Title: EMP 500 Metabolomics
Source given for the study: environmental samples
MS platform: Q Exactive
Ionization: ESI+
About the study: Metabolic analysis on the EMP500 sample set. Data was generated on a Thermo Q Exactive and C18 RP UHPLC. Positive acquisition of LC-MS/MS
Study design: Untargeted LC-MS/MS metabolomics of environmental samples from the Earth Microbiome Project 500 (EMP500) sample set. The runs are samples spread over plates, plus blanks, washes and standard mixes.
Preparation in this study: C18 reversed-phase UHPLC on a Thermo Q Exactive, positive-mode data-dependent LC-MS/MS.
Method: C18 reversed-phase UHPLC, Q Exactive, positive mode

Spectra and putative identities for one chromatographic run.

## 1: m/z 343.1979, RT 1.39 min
+ (up to 10%)	89.060 [C4H9O2+], 129.102 [C6H13N2O+], 132.102 [C6H14NO2+], 167.081 [C8H11N2O2+ (loss of C7H16N2O3)], 183.114 [C9H15N2O2+ (loss of C6H12N2O3)], 184.108 [C8H14N3O2+ (loss of C7H13NO3)], 201.124 [C9H17N2O3+ (loss of C6H10N2O2)], 212.105, 325.188 [C15H25N4O4+ (loss of H2O)]
++ (10 to 30%)	72.081 [C4H10N+], 116.071 [C5H10NO2+], 155.081 [C7H11N2O2+ (loss of C8H16N2O3)], 185.093 [C8H13N2O3+ (loss of C7H14N2O2)], 200.140 [C9H18N3O2+ (loss of C6H9NO3)], 213.088, 267.134 [C13H19N2O4+ (loss of C2H8N2O)], 326.171 [C15H24N3O5+ (loss of NH3)]
+++ (30 to 70%)	86.097 [C5H12N+], 229.155 [C11H21N2O3+ (loss of C4H6N2O2)], 309.143
++++ (over 70%)	70.065 [C4H8N+]
Which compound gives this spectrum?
Ion C15H27N4O5+, likely [M+H]+ of C15H26N4O5; structure open. (p = 0.96)

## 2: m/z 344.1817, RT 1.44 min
+ (up to 10%)	84.045 [C4H6NO+], 88.039 [C3H6NO2+], 120.081 [C8H10N+], 133.086, 137.060 [C8H9O2+], 144.102 [C7H14NO2+], 167.082 [C8H11N2O2+ (loss of C7H15NO4)], 171.063, 327.155 [C15H23N2O6+ (loss of NH3)]
++ (10 to 30%)	72.081 [C4H10N+], 89.060 [C4H9O2+], 116.071 [C5H10NO2+], 200.140 [C9H18N3O2+ (loss of C6H8O4)], 201.124 [C9H17N2O3+ (loss of C6H9NO3)], 213.087 [C9H13N2O4+ (loss of C6H13NO2)], 229.155 [C11H21N2O3+ (loss of C4H5NO3)]
+++ (30 to 70%)	86.097 [C5H12N+], 185.092 [C8H13N2O3+ (loss of C7H13NO3)]
++++ (over 70%)	70.065 [C4H8N+]
Identity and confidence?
Ion C15H26N3O6+, likely [M+H]+ of C15H25N3O6; structure open. (p = 0.93)

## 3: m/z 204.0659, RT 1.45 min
+ (up to 10%)	56.965, 60.045, 81.070, 83.049 [C5H7O+ (loss of C6H3NO2)], 86.096, 95.086, 109.065, 111.044 [C6H7O2+ (loss of C5H3NO)], 120.081 [C8H10N+ (loss of C3O3)], 130.065 [C9H8N+ (loss of C2H2O3)], 138.055 [C7H8NO2+ (loss of C4H2O)], 141.091, 144.044 [C9H6NO+ (loss of C2H4O2)], 151.075, 159.064, 163.941, 167.070, 169.086, 176.071 [C10H10NO2+ (loss of CO)], 187.097
++ (10 to 30%)	123.081, 139.075, 186.055 [C11H8NO2+ (loss of H2O)], 204.066 [precursor]
++++ (over 70%)	158.060 [C10H8NO+ (loss of CH2O2)]
Annotation?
Ion formula C11H10NO3+; adduct and structure open. (p = 0.96)

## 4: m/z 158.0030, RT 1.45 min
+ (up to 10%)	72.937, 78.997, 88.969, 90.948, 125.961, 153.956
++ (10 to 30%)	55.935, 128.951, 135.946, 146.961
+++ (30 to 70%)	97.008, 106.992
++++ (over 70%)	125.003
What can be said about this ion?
Not annotated.

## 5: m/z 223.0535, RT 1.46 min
+ (up to 10%)	73.029 [C3H5O2+ (loss of C7H6N2S)], 109.029 [C6H5O2+ (loss of C4H6N2S)], 136.022 [C7H6NS+ (loss of C3H5NO2)], 137.060 [C8H9O2+ (loss of C2H2N2S)], 138.055 [C7H8NO2+ (loss of C3H3NS)], 155.975, 158.060 [C10H8NO+ (loss of H3NOS)], 163.075 [C10H11O2+ (loss of N2S)], 177.050, 206.046
+++ (30 to 70%)	205.043 [C10H9N2OS+ (loss of H2O)]
++++ (over 70%)	223.054 [precursor]
Annotation?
Ion formula C10H11N2O2S+; adduct and structure open. (p = 0.98)

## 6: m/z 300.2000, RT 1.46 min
+ (up to 10%)	72.081, 84.045, 91.054 [C7H7+], 185.129, 197.129, 229.155
++ (10 to 30%)	70.065, 157.134, 165.000, 177.112
+++ (30 to 70%)	86.097, 116.071, 133.086, 283.175 [C12H27O7+ (loss of NH3)]
++++ (over 70%)	89.060 [C4H9O2+]
Best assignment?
Ion formula C12H30NO7+; adduct and structure open. Likely class: Organooxygen compounds. (p = 0.99)

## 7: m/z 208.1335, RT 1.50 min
+ (up to 10%)	56.965, 71.050 [C4H7O+ (loss of C8H11NO)], 85.065 [C5H9O+ (loss of C7H9NO)], 93.070 [C7H9+ (loss of C5H9NO2)], 99.044 [C5H7O2+ (loss of C7H11N)], 102.970, 105.055, 105.070 [C8H9+ (loss of C4H9NO2)], 107.085 [C8H11+ (loss of C4H7NO2)], 109.065 [C7H9O+ (loss of C5H9NO)], 119.086 [C9H11+ (loss of C3H7NO2)], 120.081 [C8H10N+ (loss of C4H8O2)], 121.065 [C8H9O+ (loss of C4H9NO)], 123.080 [C8H11O+ (loss of C4H7NO)], 133.101, 135.080 [C9H11O+ (loss of C3H7NO)], 149.097 [C10H13O+ (loss of C2H5NO)], 150.066, 151.075 [C9H11O2+ (loss of C3H7N)], 151.112 [C10H15O+ (loss of C2H3NO)], 162.055, 162.128 [C11H16N+ (loss of CH2O2)], 181.050, 190.050, 190.086, 191.034, 191.070
++ (10 to 30%)	84.960, 87.044 [C4H7O2+ (loss of C8H11N)], 131.050 [C9H7O+ (loss of C3H11NO)], 143.997, 149.060 [C9H9O2+ (loss of C3H9N)], 163.075 [C10H11O2+ (loss of C2H7N)], 184.970
+++ (30 to 70%)	190.123 [C12H16NO+ (loss of H2O)]
++++ (over 70%)	208.134 [precursor]
Which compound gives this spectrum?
Ion formula C12H18NO2+; adduct and structure open. (p = 0.99)

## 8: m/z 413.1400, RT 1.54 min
+ (up to 10%)	74.060 [C3H8NO+], 110.071, 116.071, 282.102
++ (10 to 30%)	70.065, 72.081, 86.097, 120.066 [C4H10NO3+]
++++ (over 70%)	136.062 [C5H6N5+], 162.041 [C6H4N5O+], 281.099 [C10H13N6O4+ (loss of C5H8O4)]
What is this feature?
Formula C15H20N6O8, ion [M+H]+. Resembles N6-Threonylcarbamoyladenosine (CC(O)C(NC(=O)Nc1ncnc2c1ncn2C1OC(CO)C(O)C1O)C(=O)O) but not peak for peak; possibly an isomer. (Purine nucleosides)

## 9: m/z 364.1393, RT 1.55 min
+ (up to 10%)	110.072, 136.076, 151.076 [C9H11O2+], 176.108 [C11H14NO+ (loss of C7H8O6)], 317.103 [C17H17O6+ (loss of CH5NO)], 346.167
++ (10 to 30%)	72.081, 116.071, 119.049 [C8H7O+], 120.081, 121.065 [C8H9O+], 125.060 [C7H9O2+], 133.065 [C9H9O+], 150.068 [C9H10O2+•], 151.039 [C8H7O3+], 168.065 [C8H10NO3+ (loss of C10H12O4)], 179.070 [C10H11O3+ (loss of C8H11NO4)], 193.050 [C10H9O4+ (loss of C8H13NO3)], 217.120, 230.056 [C13H10O4+•], 299.091 [C17H15O5+ (loss of CH7NO2)], 329.101 [C18H17O6+ (loss of H2O + NH3)]
+++ (30 to 70%)	70.065, 86.097, 147.044 [C9H7O2+], 149.060 [C9H9O2+], 161.060 [C10H9O2+], 297.075 [C17H13O5+ (loss of CH9NO2)]
++++ (over 70%)	137.060 [C8H9O2+], 162.068 [C10H10O2+•]
Identity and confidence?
Ion formula C18H22NO7+; adduct and structure open. (p = 0.99)

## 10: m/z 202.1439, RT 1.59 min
++ (10 to 30%)	56.965, 57.070 [C4H9+ (loss of C6H11NO3)], 67.055 [C5H7+ (loss of C5H13NO3)], 69.070 [C5H9+ (loss of C5H11NO3)], 70.065 [C4H8N+ (loss of C6H12O3)], 79.055 [C6H7+ (loss of C4H13NO3)], 83.049 [C5H7O+ (loss of C5H13NO2)], 85.065 [C5H9O+ (loss of C5H11NO2)], 93.070 [C7H9+ (loss of C3H11NO3)], 95.049 [C6H7O+ (loss of C4H13NO2)], 95.086 [C7H11+ (loss of C3H9NO3)], 97.065 [C6H9O+ (loss of C4H11NO2)], 99.044 [C5H7O2+ (loss of C5H13NO)], 102.092 [C5H12NO+ (loss of C5H8O2)], 111.044 [C6H7O2+ (loss of C4H13NO)], 119.086 [C9H11+ (loss of CH9NO3)], 121.102, 123.081 [C8H11O+ (loss of C2H9NO2)], 123.117 [C9H15+ (loss of CH5NO3)], 125.060 [C7H9O2+ (loss of C3H11NO)], 130.065, 137.096 [C9H13O+ (loss of CH7NO2)], 139.076 [C8H11O2+ (loss of C2H9NO)], 146.060, 148.019, 149.096 [C10H13O+ (loss of 2 H2O + NH3)], 156.139 [C9H18NO+ (loss of CH2O2)], 165.091, 167.071, 202.144 [precursor]
+++ (30 to 70%)	81.070 [C6H9+ (loss of C4H11NO3)], 86.097 [C5H12N+ (loss of C5H8O3)], 166.123 [C10H16NO+ (loss of 2 H2O)], 174.055
++++ (over 70%)	62.061 [C2H8NO+ (loss of C8H12O2)], 184.133 [C10H18NO2+ (loss of H2O)]
Which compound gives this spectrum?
Ion formula C10H20NO3+; adduct and structure open. (p = 0.99)

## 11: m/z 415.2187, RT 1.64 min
+ (up to 10%)	84.044 [C4H6NO+], 102.055 [C4H8NO2+], 110.071 [C5H8N3+], 129.102 [C6H13N2O+], 155.082 [C7H11N2O2+], 171.113 [C8H15N2O2+], 187.072 [C7H11N2O4+], 201.123 [C9H17N2O3+], 215.140 [C10H19N2O3+], 247.129 [C10H19N2O5+ (loss of C8H12N2O2)], 284.123 [C12H18N3O5+ (loss of C6H13NO2)], 344.183 [C15H26N3O6+ (loss of C3H5NO)], 415.217 [precursor]
++ (10 to 30%)	72.081 [C4H10N+], 104.107 [C5H14NO+], 116.071 [C5H10NO2+], 127.087 [C6H11N2O+], 141.102 [C7H13N2O+], 169.097 [C8H13N2O2+], 184.073 [C9H12O4+•], 185.092 [C8H13N2O3+], 213.088 [C9H13N2O4+], 229.155 [C11H21N2O3+ (loss of C7H10N2O4)]
++++ (over 70%)	70.065 [C4H8N+], 86.097 [C5H12N+]
Annotation?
Ion C18H31N4O7+, likely [M+H]+ of C18H30N4O7; structure open. Likely class: Polypeptides. (p = 0.92).
Possible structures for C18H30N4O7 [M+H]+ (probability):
- CCC(C)C(NC(=O)C(CCC(=O)O)NC(=O)CNC(=O)C1CCCN1)C(=O)O (in silico) 0.10
- CC(C)CC(NC(=O)C(CCC(=O)O)NC(=O)CNC(=O)C1CCCN1)C(=O)O (in silico) 0.09
- other 0.81

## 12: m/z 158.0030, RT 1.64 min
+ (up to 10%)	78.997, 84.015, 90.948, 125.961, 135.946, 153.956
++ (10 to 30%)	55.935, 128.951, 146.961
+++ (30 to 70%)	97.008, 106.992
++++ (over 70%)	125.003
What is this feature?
Unassigned.
